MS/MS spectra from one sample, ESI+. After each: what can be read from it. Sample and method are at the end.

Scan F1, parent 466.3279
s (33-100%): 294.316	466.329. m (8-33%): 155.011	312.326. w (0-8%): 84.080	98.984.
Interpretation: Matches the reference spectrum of LPE O-18:1: C23H48NO6P, ion [M+H]+. The chain is known only by its carbons and double bonds. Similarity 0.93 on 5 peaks. Eluted at 858 s.
Fragment ions: 466.329 = C23H49NO6P+ (precursor); 312.326 = C20H42NO+ (C3H7O5P lost); 294.316 = C20H40N+ (C3H9O6P lost); 155.011 = C3H8O5P+; 98.984 = H4O4P+; 84.080 = C5H10N+

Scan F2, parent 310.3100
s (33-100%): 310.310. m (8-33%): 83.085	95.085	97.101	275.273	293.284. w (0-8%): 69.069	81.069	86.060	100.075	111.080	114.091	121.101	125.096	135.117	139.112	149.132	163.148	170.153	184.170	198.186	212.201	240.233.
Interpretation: Ion formula C20H40NO+; adduct and structure open. Confidence 1.00. Eluted at 1045 s.
Fragment ions: 310.310 = C20H40NO+ (precursor); 293.284 = C20H37O+ (NH3 lost); 275.273 = C20H35+ (H2O + NH3 lost); 240.233 = C15H30NO+ (C5H10 lost); 212.201 = C13H26NO+ (C7H14 lost); 198.186 = C12H24NO+ (C8H16 lost); 184.170 = C11H22NO+ (C9H18 lost); 170.153 = C10H20NO+ (C10H20 lost); 163.148 = C12H19+ (C8H21NO lost); 149.132 = C11H17+ (C9H23NO lost); 139.112 = C9H15O+ (C11H25N lost); 135.117 = C10H15+ (C10H25NO lost); 125.096 = C8H13O+ (C12H27N lost); 121.101 = C9H13+ (C11H27NO lost); 114.091 = C6H12NO+ (C14H28 lost); 111.080 = C7H11O+ (C13H29N lost); 100.075 = C5H10NO+; 97.101 = C7H13+; 95.085 = C7H11+; 86.060 = C4H8NO+; 83.085 = C6H11+; 81.069 = C6H9+; 69.069 = C5H9+

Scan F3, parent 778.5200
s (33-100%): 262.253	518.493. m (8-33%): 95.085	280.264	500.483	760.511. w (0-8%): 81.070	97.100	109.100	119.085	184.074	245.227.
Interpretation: [M+H]+ of C40H75NO11S. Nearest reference: SHexCer 34:2;O2; the fit is partial. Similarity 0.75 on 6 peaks. Eluted at 1096 s.
Fragment ions: 518.493 = C34H64NO2+; 280.264 = C18H34NO+; 262.253 = C18H32N+; 245.227 = C18H29+; 184.074 = C12H10NO+

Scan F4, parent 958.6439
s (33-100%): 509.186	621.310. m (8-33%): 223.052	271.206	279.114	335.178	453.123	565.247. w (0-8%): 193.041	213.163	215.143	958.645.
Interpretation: No annotation. Eluted at 1147 s.

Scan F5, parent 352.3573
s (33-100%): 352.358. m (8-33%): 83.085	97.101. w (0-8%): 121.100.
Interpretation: Ion formula C23H46NO+; adduct and structure open. Confidence 0.93. Eluted at 1175 s.
Fragment ions: 352.358 = C23H46NO+ (precursor); 121.100 = C9H13+; 97.101 = C7H13+; 83.085 = C6H11+

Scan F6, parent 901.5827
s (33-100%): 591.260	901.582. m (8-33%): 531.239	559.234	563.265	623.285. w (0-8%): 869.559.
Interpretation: Likely formula C56H76N4O6 ([M+H]+, ion C56H77N4O6+). Confidence 0.91. Eluted at 1258 s.
Fragment ions: 901.582 = C56H77N4O6+ (precursor); 869.559 = C55H73N4O5+ (CH4O lost); 623.285 = C36H39N4O6+; 591.260 = C35H35N4O5+; 563.265 = C34H35N4O4+; 559.234 = C34H31N4O4+; 531.239 = C33H31N4O3+

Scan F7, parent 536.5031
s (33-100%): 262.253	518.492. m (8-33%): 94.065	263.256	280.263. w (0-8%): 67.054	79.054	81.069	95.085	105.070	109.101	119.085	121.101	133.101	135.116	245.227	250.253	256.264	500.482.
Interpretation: Likely formula C34H65NO3 ([M+H]+, ion C34H66NO3+). Confidence 0.96. Eluted at 1287 s.
Fragment ions: 518.492 = C34H64NO2+ (H2O lost); 500.482 = C34H62NO+ (2 H2O lost); 280.263 = C18H34NO+; 262.253 = C18H32N+; 250.253 = C17H32N+; 94.065 = C6H8N+

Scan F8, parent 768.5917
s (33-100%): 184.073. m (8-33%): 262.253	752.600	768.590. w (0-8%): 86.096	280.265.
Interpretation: [M+H]+ of PC O-36:4, C44H82NO7P (rule-based lipid annotation). Eluted at 1300 s.
Fragment ions: 768.590 = C44H83NO7P+ (precursor); 262.253 = C18H32N+; 184.073 = C5H15NO4P+; 86.096 = C5H12N+

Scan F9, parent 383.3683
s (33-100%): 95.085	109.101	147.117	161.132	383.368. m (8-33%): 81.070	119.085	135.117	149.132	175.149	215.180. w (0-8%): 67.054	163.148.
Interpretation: Ion formula C28H47+; adduct and structure open. Confidence 1.00. Eluted at 1322 s.
Fragment ions: 383.368 = C28H47+ (precursor); 215.180 = C16H23+ (C12H24 lost); 175.149 = C13H19+; 163.148 = C12H19+; 161.132 = C12H17+; 149.132 = C11H17+; 147.117 = C11H15+; 135.117 = C10H15+; 119.085 = C9H11+; 109.101 = C8H13+; 95.085 = C7H11+; 81.070 = C6H9+; 67.054 = C5H7+

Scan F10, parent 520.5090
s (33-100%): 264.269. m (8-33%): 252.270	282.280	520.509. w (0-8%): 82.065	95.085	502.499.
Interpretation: Ion formula C34H66NO2+; adduct and structure open. Confidence 1.00. Eluted at 1338 s.
Fragment ions: 520.509 = C34H66NO2+ (precursor); 282.280 = C18H36NO+; 264.269 = C18H34N+; 252.270 = C17H34N+

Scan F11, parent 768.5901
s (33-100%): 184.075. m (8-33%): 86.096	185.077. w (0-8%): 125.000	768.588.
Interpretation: Ion formula C44H83NO7P+; adduct and structure open. Confidence 0.96. Eluted at 1430 s.
Fragment ions: 768.588 = C44H83NO7P+ (precursor); 125.000 = C2H6O4P+; 86.096 = C5H12N+

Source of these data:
Organism or sample type: Montastraea cavernosa
Instrument: impact II
Preparation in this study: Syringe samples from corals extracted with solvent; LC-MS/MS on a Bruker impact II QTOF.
Run details: material: coral syringe sample
Project: Broward County SCTLD Diseased, Recovered, Healthy Corals, Cultured Symbiodiniaceae
